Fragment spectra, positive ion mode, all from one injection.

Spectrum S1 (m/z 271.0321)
**> 33 %** 156.0112 [C6H6NO2S+ from *S(=O)(=O)c1ccc(N)cc1]	271.0320 [precursor]
**8–33 %** 92.0491 [C6H6N+ from *c1ccc(N)cc1]	108.0442 [C6H6NO+]
**≤ 8 %** 116.0270 [C3H6N3S+]	157.0144	158.0082 [C6H8NS2+]
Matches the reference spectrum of sulfamethizole. Formula C9H10N4O2S2, ion [M+H]+, structure n1nc(C)sc1NS(=O)(=O)c1ccc(N)cc1. RT = 2.2 min

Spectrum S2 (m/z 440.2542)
**> 33 %** 206.1181 [C12H16NO2+]	440.2539 [precursor]
**8–33 %** 147.0446 [C9H7O2+]	276.2116	277.1888 [C16H25N2O2+]	294.2165 [C16H28N3O2+]
**≤ 8 %** 110.0740	135.0822	138.0585	144.0655 [C6H10NO3+]	148.0477	155.1208	187.1168	207.1148	216.0268	223.1430 [C12H19N2O2+]	226.0121	274.9766	278.1923	295.2218	421.3807	425.2443
Ion C25H34N3O4+, likely [M+H]+ of C25H33N3O4; structure open. RT = 2.5 min.
Candidates for C25H33N3O4 [M+H]+, with the chance of each: 0.13 NCCCCN(CCCNC(=O)CCc1ccc(O)cc1)C(=O)C=Cc1ccc(O)cc1 (in silico); 0.09 O=C(C=Cc1ccc(O)cc1)NCCCCNCCCNC(=O)CCc1ccc(O)cc1 (in silico); 0.78 something else

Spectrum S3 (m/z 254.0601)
**> 33 %** 156.0113 [C6H6NO2S+ (C4H6N2O lost)]	254.0601 [precursor]
**8–33 %** 92.0491 [C6H6N+]	108.0442 [C6H6NO+]
**≤ 8 %** 93.0551	99.0536	107.0588 [C6H7N2+]	121.1054	126.0294 [C4H4N3O2+]	133.0643 [C9H9O+]	147.0811	148.0873	157.0156	158.0026 [C4H4N3O2S+ (C6H8O lost)]	160.0880 [C9H10N3+ (CH2O3S lost)]	161.0036	188.0829 [C10H10N3O+ (H2O2S lost)]	189.0721	190.0976 [C10H12N3O+ (O2S lost)]	194.0368 [C8H8N3OS+ (C2H4O2 lost)]	207.9782	208.0584
Ion C10H12N3O3S+, likely [M+H]+ of C10H11N3O3S; structure open. RT = 2.7 min

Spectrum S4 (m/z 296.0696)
**> 33 %** 134.0591 [C8H8NO+]	296.0696 [precursor]
**8–33 %** 136.0744 [C8H10NO+]	198.0211 [C8H8NO3S+ (C4H6N2O lost)]
**≤ 8 %** 93.0616	108.0413	120.0841	130.9971	135.0630	141.0936	146.0762	147.0811 [C10H11O+]	148.0858 [C8H10N3+]	150.0546 [C8H8NO2+]	152.0770	156.0111 [C6H6NO2S+]	162.0695	188.0816 [C10H10N3O+]	200.0184 [C11H6NOS+ (CH8N2O3 lost)]	232.1158	236.0476 [C10H10N3O2S+ (C2H4O2 lost)]	237.0152
Level 3: C12H13N3O4S | [M+H]+ | Acetyl-sulfamethoxazole or isomer | CC(=O)Nc1ccc(S(=O)(=O)Nc2cc(C)on2)cc1. RT = 3.0 min

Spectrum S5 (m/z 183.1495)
**> 33 %** 156.1383 [C9H18NO+ (HCN lost)]	183.1494 [precursor]
**8–33 %** 157.1400
**≤ 8 %** 81.0697	85.0652 [C5H9O+ (C5H10N2 lost)]	95.0128	115.9785	153.0874	155.8966	161.0983	179.1049
Ion C10H19N2O+, likely [M+H]+ of C10H18N2O; structure open. RT = 3.0 min

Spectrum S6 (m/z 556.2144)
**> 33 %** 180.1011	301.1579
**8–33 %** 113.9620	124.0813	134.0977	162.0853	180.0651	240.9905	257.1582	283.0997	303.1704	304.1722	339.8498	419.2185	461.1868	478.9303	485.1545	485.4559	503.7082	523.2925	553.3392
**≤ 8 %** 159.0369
No confident match or formula. RT = 3.6 min

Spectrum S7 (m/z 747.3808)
**> 33 %** 355.2634 [C24H35O2+]	356.2674	373.2732 [C24H37O3+]
**8–33 %** 374.2774	375.2800	391.2816 [C24H39O4+]
**≤ 8 %** 195.1392 [C12H19O2+]	199.1551	211.1505	245.1166	245.1502	247.1670	261.1904	337.2458	355.1919	357.2648 [C20H37O5+]	376.2880	392.2565	567.3209 [C30H47O10+]	571.3462 [C30H51O10+]	654.3187	747.3765 [precursor]
Ion C36H59O16+, likely [M+H]+ of C36H58O16; structure open. RT = 3.9 min.
Candidates for C36H58O16 [M+H]+, with the chance of each: 0.09 CC(CCC(=O)O)C1CCC2C3C(O)CC4CC(OC5OC(C(=O)O)C(OC6OC(CO)C(O)C(O)C6O)C(O)C5O)CCC4(C)C3CC(O)C12C (in silico); 0.07 CC(CCC(=O)O)C1CCC2C3C(O)CC4CC(OC5OC(C(=O)O)C(O)C(OC6OC(CO)C(O)C(O)C6O)C5O)CCC4(C)C3CC(O)C12C (in silico); 0.84 something else

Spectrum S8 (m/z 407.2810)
**> 33 %** 353.2492 [C24H33O2+ (3 H2O lost)]	371.2585 [C24H35O3+ (2 H2O lost)]	389.2705 [C24H37O4+ (H2O lost)]
**8–33 %** 197.1330 [C15H17+]	213.1652 [C16H21+]	243.1395	307.2444 [C23H31+]	335.2368 [C24H31O+ (H8O4 lost)]	354.2528	372.2616	390.2737	407.2803 [precursor]
**≤ 8 %** 147.1162 [C11H15+]	157.1033	185.1323 [C14H17+]	199.1488 [C15H19+]	225.1638	245.1509	271.1727	325.2543 [C23H33O+ (CH6O4 lost)]	336.2462	369.2481
Tentative: 3-alpha-7-beta-12-keto (C24H38O5, [M+H]+), CC(CCC(=O)O)C1CCC2C3C(O)CC4CC(O)CCC4(C)C3CC(=O)C12C, or a close isomer. The isomer 7-Ketodeoxycholic acid (CC(CCC(=O)O)C1CCC2C3C(=O)CC4CC(O)CCC4(C)C3CC(O)C12C) fits about as well. RT = 4.2 min

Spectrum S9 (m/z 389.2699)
**> 33 %** 371.2599 [C24H35O3+ (H2O lost)]
**8–33 %** 229.1609 [C16H21O+]	335.2337 [C24H31O+ (3 H2O lost)]	353.2547	355.2658	372.2621
**≤ 8 %** 119.1109	145.1008 [C11H13+]	147.1150	157.1013 [C12H13+]	159.1154 [C12H15+]	197.0182	205.1098	209.1320 [C16H17+]	211.1485 [C16H19+]	231.1852	237.1668	253.1921	265.1879	317.2334	371.6751	373.2676
Ion C24H37O4+, likely [M+H]+ of C24H36O4; structure open. RT = 4.5 min.
Candidates for C24H36O4 [M+H]+, with the chance of each: 0.24 3,12-Diketocholanic acid, CC(CCC(=O)O)C1CCC2C3CCC4CC(=O)CCC4(C)C3CC(=O)C12C; 0.09 3beta-Hydroxy-11-oxo-5beta-chol-8-en-24-oic Acid, CC(CCC(=O)O)C1CCC2C3=C(C(=O)CC21C)C1(C)CCC(O)CC1CC3; 0.06 3alpha-Hydroxy-15-oxo-5beta-chol-8-en-24-oic Acid, CC(CCC(=O)O)C1CC(=O)C2C3=C(CCC21C)C1(C)CCC(O)CC1CC3; 0.06 3beta-Hydroxy-7-oxochol-5-en-24-oic Acid, CC(CCC(=O)O)C1CCC2C3C(=O)C=C4CC(O)CCC4(C)C3CCC12C; 0.55 something else

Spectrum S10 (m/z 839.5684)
**> 33 %** 431.2792
**8–33 %** 355.2650 [C24H35O2+]	432.2830	449.2898	839.5689 [precursor]
**≤ 8 %** 356.2690	373.2750	374.2784	426.3232	427.3265	433.2843	465.2545	632.4202	632.9130	818.5970	819.5950
Composition C48H80NaO10+; not identified further. RT = 4.5 min

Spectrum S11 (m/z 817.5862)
**> 33 %** 355.2650 [C24H35O2+]	373.2759 [C24H37O3+]
**8–33 %** 356.2679	374.2765	817.5874 [precursor]
**≤ 8 %** 147.1173	173.1338 [C13H17+]	185.1335	207.1428	211.1514	213.1667	214.1727	245.1539	246.1556	247.1714	337.2531	355.1943	357.2732	358.2763	375.2872	391.2830	800.5814
Composition C48H81O10+; not identified further. RT = 4.6 min.
Candidates for C24H40O5 [2M+H]+, with the chance of each: 0.30 cholic acid, CC(CCC(=O)O)C1CCC2C3C(O)CC4CC(O)CCC4(C)C3CC(O)C12C; 0.70 something else

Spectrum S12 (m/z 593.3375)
**> 33 %** 180.1033 [C10H14NO2+]	303.1723
**8–33 %** 301.1566	304.1763	343.1669	344.1743 [C22H22N3O+]	468.2519	591.3201	593.3349 [precursor]
**≤ 8 %** 122.0613	124.0765	164.0732	181.1057	302.1608	305.1767	345.1780	466.2371	467.2369	469.2563
Ion C33H45N4O6+, likely [M+H]+ of C33H44N4O6; structure open. Class: Tetrapyrroles and derivatives. RT = 4.7 min.
Candidates for C33H44N4O6 [M+H]+, with the chance of each: 0.47 Urobilinogen, CCC1=C(C)C(Cc2[nH]c(Cc3[nH]c(CC4NC(=O)C(C)=C4CC)c(C)c3CCC(=O)O)c(CCC(=O)O)c2C)NC1=O; 0.14 CCC1=C(C)C(Cc2[nH]c(Cc3[nH]c(CC4NC(=O)C(CC)=C4C)c(C)c3CCC(=O)O)c(CCC(=O)O)c2C)NC1=O; 0.39 something else

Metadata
Organism: Homo sapiens
Instrument: impact
Extract: ethanol-water (9:1)
Material: feces
Clinical group: healthy
Time: day 2
Method: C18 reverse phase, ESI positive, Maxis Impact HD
Study: Malawi Legume Study
